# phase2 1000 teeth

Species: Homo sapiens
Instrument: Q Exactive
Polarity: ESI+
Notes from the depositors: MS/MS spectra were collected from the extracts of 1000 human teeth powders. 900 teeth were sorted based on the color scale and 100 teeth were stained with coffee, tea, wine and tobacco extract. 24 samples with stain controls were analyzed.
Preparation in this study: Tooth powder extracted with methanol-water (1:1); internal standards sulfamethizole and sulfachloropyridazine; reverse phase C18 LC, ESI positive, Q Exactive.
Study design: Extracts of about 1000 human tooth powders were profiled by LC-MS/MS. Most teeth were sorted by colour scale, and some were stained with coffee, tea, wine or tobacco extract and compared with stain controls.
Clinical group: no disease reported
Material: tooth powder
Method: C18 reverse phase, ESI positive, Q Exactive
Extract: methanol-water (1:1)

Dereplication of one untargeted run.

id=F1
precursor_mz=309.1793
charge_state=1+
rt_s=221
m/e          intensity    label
79.0542      3
81.0698      5            C6H9+
88.0391      20           C3H6NO2+
91.0540      4            C7H7+
105.0696     7            C8H9+
119.0852     8            C9H11+
121.1008     4
133.1008     13           C10H13+
147.1165     11           C11H15+
159.1165     13           C12H15+
161.1321     31           C12H17+
176.1431     4
204.1378     99           C13H18NO+
247.1433     3
265.1544     4
265.1902     11           C15H25N2O2+ loss of CO2
291.1693     78           C16H23N2O3+ loss of H2O
309.1797     100          C16H25N2O4+ (precursor)
END
Ion formula probably C16H25N2O4+. Possibly formed in the source.

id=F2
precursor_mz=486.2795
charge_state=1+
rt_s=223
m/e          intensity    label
88.0392      5            C3H6NO2+
89.0596      4            C4H9O2+
99.0439      100          C5H7O2+
107.0700     6            C4H11O3+
117.0544     7            C5H9O3+
151.0963     4
204.1380     2
291.1695     27           C16H23N2O3+
309.1801     4            C16H25N2O4+
353.2066     12           C18H29N2O5+
363.1906     3
397.2325     9            C20H33N2O6+ loss of C3H7NO2
407.2167     8            C21H31N2O6+ loss of C2H9NO2
END
C23H40N3O8+; most likely C23H36N2O8 as [M+NH4]+. No structure assigned. Likely class: Carboxylic acids and derivatives.

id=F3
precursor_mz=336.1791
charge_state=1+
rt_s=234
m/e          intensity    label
81.0699      3
86.0600      3
88.0392      3
99.0438      93           C5H7O2+
102.0909     3
117.0543     8            C5H9O3+
123.1165     3
146.0233     25
190.0493     39           C10H8NO3+
190.0861     12           C11H12NO2+
200.0700     5
202.1070     7            C9H16NO4+
218.0808     100          C12H12NO3+
248.1279     6            C14H18NO3+ loss of C4H8O2
262.1058     3
264.1222     6            C14H18NO4+ loss of C4H8O
264.1590     10           C15H22NO3+ loss of C3H4O2
318.1697     33           C18H24NO4+ loss of H2O
END
C18H26NO5+; most likely C18H25NO5 as [M+H]+. No structure assigned.

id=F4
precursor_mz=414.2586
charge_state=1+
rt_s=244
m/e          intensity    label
87.0440      100          C4H7O2+
88.0392      5            C3H6NO2+
102.0548     3
105.0545     8            C4H9O3+
105.0697     1
133.1010     2
161.1322     11           C12H17+
291.1692     1
293.1850     29           C16H25N2O3+
337.2113     44           C18H29N2O4+ loss of C2H7NO2
397.2324     2
END
Ion C20H36N3O6+; neutral C20H35N3O6, RDBE 5; structure open.

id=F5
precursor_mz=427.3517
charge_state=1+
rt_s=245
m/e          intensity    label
88.0393      1
99.0438      33           C5H7O2+
113.0594     54           C6H9O2+
117.0541     1
130.1588     1
206.1534     3            C13H20NO+
212.1639     5            C12H22NO2+
267.2055     1
297.2887     3            C18H37N2O+
311.1954     2
341.3158     2
348.2016     1
350.1258     1
427.3521     100          C24H47N2O4+ (precursor)
END
Ion formula probably C24H47N2O4+.
